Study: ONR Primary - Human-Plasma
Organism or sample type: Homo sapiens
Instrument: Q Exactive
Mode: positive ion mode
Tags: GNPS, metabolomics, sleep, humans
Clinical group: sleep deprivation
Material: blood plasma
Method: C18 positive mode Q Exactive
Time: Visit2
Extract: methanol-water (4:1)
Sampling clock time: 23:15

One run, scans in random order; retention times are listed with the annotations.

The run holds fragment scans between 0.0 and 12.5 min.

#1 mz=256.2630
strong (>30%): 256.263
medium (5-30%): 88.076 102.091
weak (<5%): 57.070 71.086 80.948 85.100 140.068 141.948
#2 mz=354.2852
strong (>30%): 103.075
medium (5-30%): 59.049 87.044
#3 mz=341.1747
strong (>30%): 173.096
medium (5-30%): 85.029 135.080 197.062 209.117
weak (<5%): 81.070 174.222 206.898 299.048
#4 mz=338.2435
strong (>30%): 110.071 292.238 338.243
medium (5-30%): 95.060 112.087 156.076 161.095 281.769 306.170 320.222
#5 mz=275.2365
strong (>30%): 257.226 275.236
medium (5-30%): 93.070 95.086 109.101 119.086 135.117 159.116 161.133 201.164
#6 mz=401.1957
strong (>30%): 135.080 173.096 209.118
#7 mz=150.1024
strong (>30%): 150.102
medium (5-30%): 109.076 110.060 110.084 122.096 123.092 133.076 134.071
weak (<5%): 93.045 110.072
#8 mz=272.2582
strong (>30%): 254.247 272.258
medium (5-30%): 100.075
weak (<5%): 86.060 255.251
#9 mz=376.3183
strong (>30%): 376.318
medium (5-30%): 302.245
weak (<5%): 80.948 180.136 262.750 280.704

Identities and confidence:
1 (256.2630): [M+H]+ of C16H33NO: Palmitamide, CCCCCCCCCCCCCCCC(N)=O, or an isomer much like it. Confidence 0.90. RT = 7.6 min.
Ranked candidates for C16H33NO [M+H]+: Palmitamide, CCCCCCCCCCCCCCCC(N)=O 90%; something else 10%
Peaks: 256.263 = C16H34NO+ (precursor); 102.091 = C5H12NO+; 88.076 = C4H10NO+; 85.100 = C6H13+; 71.086 = C5H11+; 57.070 = C4H9+
2 (354.2852): Ion C17H40NO6+, likely [M+NH4]+ of C17H36O6; structure open. Confidence 0.94. RT = 5.7 min.
Ranked candidates for C17H36O6 [M+NH4]+: CCCCOCCOCCOCOCCOCCOCCCC 42%; something else 58%
Peaks: 103.075 = C5H11O2+; 87.044 = C4H7O2+; 59.049 = C3H7O+
3 (341.1747): Best ion formula, uncertain: C21H25O4+. RT = 4.6 min.
Peaks: 209.117 = C12H17O3+; 173.096 = C12H13O+; 135.080 = C9H11O+; 85.029 = C4H5O2+; 81.070 = C6H9+
4 (338.2435): Ion C18H32N3O3+, likely [M+H]+ of C18H31N3O3; structure open. Confidence 0.96. RT = 3.7 min.
Ranked candidates for C18H31N3O3 [M+H]+: 2-(dodecanoylamino)-3-(1H-imidazol-5-yl)propanoic acid, CCCCCCCCCCCC(=O)NC(Cc1cnc[nH]1)C(=O)O 26%; something else 74%
Peaks: 338.243 = C18H32N3O3+ (precursor); 292.238 = C17H30N3O+ (loss of CH2O2); 161.095 = C11H13O+; 156.076 = C6H10N3O2+; 112.087 = C5H10N3+; 110.071 = C5H8N3+; 95.060 = C5H7N2+
5 (275.2365): The ion is C19H31O+. RT = 7.1 min.
Ranked candidates for C19H30O [M+H]+: Androstenol, CC12C=CCC1C1CCC3CC(O)CCC3(C)C1CC2 23%; C=C1CCCC2(C)C1CCC13CCC(CC12)C(C)(O)C3 4%; something else 73%
Peaks: 275.236 = C19H31O+ (precursor); 257.226 = C19H29+ (loss of H2O); 201.164 = C15H21+ (loss of C4H10O); 161.133 = C12H17+; 159.116 = C12H15+; 135.117 = C10H15+; 119.086 = C9H11+; 109.101 = C8H13+; 95.086 = C7H11+; 93.070 = C7H9+
6 (401.1957): Best ion formula, uncertain: C23H29O6+. Likely class: Benzene and substituted derivatives. RT = 4.6 min.
Peaks: 209.118 = C12H17O3+; 173.096 = C12H13O+; 135.080 = C9H11O+
7 (150.1024): The ion is C8H12N3+. Confidence 1.00. RT = 11.8 min.
Peaks: 150.102 = C8H12N3+ (precursor); 134.071 = C7H8N3+ (loss of CH4); 133.076 = C8H9N2+ (loss of NH3); 123.092 = C7H11N2+ (loss of HCN); 110.072 = C5H8N3+ (loss of C3H4); 109.076 = C6H9N2+ (loss of C2H3N); 93.045 = C5H5N2+ (loss of C3H7N)
8 (272.2582): Ion C16H34NO2+, likely [M+H]+ of C16H33NO2; structure open. RT = 5.1 min.
Ranked candidates for C16H33NO2 [M+H]+: CCCCCCCCCCCCN1CCOC(O)C1 (in silico) 11%; something else 89%
Peaks: 272.258 = C16H34NO2+ (precursor); 254.247 = C16H32NO+ (loss of H2O); 100.075 = C5H10NO+; 86.060 = C4H8NO+
9 (376.3183): The ion is C22H43NNaO2+. Another ion of the same compound would help confirm this. RT = 7.7 min.
Peaks: 376.318 = C22H43NNaO2+ (precursor); 302.245 = C18H33NNaO+ (loss of C4H10O); 180.136 = C9H19NNaO+
